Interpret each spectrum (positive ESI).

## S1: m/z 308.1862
<peak mz="308.1870" i="48"/> = precursor; <peak mz="249.1127" i="34"/> = C14H17O4+ loss of C3H9N; <peak mz="248.0924" i="5"/>; <peak mz="165.0913" i="21"/> = C10H13O2+; <peak mz="147.0807" i="27"/> = C10H11O+; <peak mz="123.0443" i="6"/> = C7H7O2+; <peak mz="85.0287" i="100"/> = C4H5O2+
Assignment: The ion is C17H26NO4+. (p = 1.00). Retention time: 375 s.

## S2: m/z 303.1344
<peak mz="303.1344" i="100"/> = precursor; <peak mz="286.1077" i="2"/> = C16H16NO4+ loss of NH3; <peak mz="285.1239" i="18"/> = C16H17N2O3+ loss of H2O; <peak mz="275.1395" i="9"/> = C15H19N2O3+ loss of CO; <peak mz="275.1037" i="2"/> = C14H15N2O4+ loss of C2H4; <peak mz="274.0953" i="9"/> = C14H14N2O4+•; <peak mz="272.1160" i="13"/> = C15H16N2O3+•; <peak mz="260.1286" i="5"/> = C15H18NO3+ loss of HNCO; <peak mz="257.1298" i="12"/> = C15H17N2O2+ loss of CH2O2; <peak mz="243.1126" i="2"/> = C14H15N2O2+ loss of C2H4O2; <peak mz="242.1187" i="3"/> = C15H16NO2+ loss of CH3NO2; <peak mz="235.1328" i="2"/> = C14H19O3+ loss of C2N2O; <peak mz="232.1335" i="4"/> = C14H18NO2+ loss of C2HNO2; <peak mz="214.1231" i="2"/> = C14H16NO+ loss of C2H3NO3; <peak mz="166.0502" i="20"/> = C8H8NO3+; <peak mz="138.0915" i="6"/> = C8H12NO+; <peak mz="138.0552" i="18"/> = C7H8NO2+; <peak mz="133.1013" i="1"/>; <peak mz="107.0856" i="2"/> = C8H11+; <peak mz="105.0701" i="1"/> = C8H9+; <peak mz="95.0857" i="2"/> = C7H11+; <peak mz="93.0701" i="2"/> = C7H9+
Assignment: Likely formula C16H18N2O4 ([M+H]+, ion C16H19N2O4+). (p = 0.84). Retention time: 377 s.

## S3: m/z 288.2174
<peak mz="288.2195" i="41"/> = precursor; <peak mz="270.2076" i="36"/> = C15H28NO3+ loss of H2O; <peak mz="256.0802" i="17"/>; <peak mz="253.1442" i="18"/>; <peak mz="252.1964" i="100"/> = C15H26NO2+ loss of 2 H2O; <peak mz="240.1964" i="42"/> = C14H26NO2+ loss of CH4O2; <peak mz="229.1437" i="18"/> = C12H21O4+ loss of C3H9N; <peak mz="221.1178" i="16"/>; <peak mz="220.1701" i="45"/> = C14H22NO+ loss of CH8O3; <peak mz="207.1388" i="14"/> = C13H19O2+ loss of C2H11NO2; <peak mz="175.1121" i="15"/> = C12H15O+; <peak mz="160.0971" i="18"/> = C7H14NO3+; <peak mz="133.1016" i="15"/>; <peak mz="128.0709" i="17"/> = C6H10NO2+; <peak mz="101.0600" i="15"/> = C5H9O2+; <peak mz="99.0443" i="96"/> = C5H7O2+; <peak mz="95.0857" i="14"/> = C7H11+; <peak mz="93.0701" i="15"/> = C7H9+; <peak mz="86.0604" i="14"/> = C4H8NO+; <peak mz="85.0287" i="81"/> = C4H5O2+; <peak mz="82.0655" i="15"/> = C5H8N+; <peak mz="81.0702" i="16"/> = C6H9+
Assignment: The ion is C15H30NO4+. (p = 0.99). Retention time: 378 s.

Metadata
Source given for the study: environmental samples
Mass spectrometer: Q Exactive
Preparation in this study: Water and aerosol filter extracts cleaned up by PPL solid-phase extraction, analysed by non-targeted LC-MS/MS on a Q Exactive.
Material: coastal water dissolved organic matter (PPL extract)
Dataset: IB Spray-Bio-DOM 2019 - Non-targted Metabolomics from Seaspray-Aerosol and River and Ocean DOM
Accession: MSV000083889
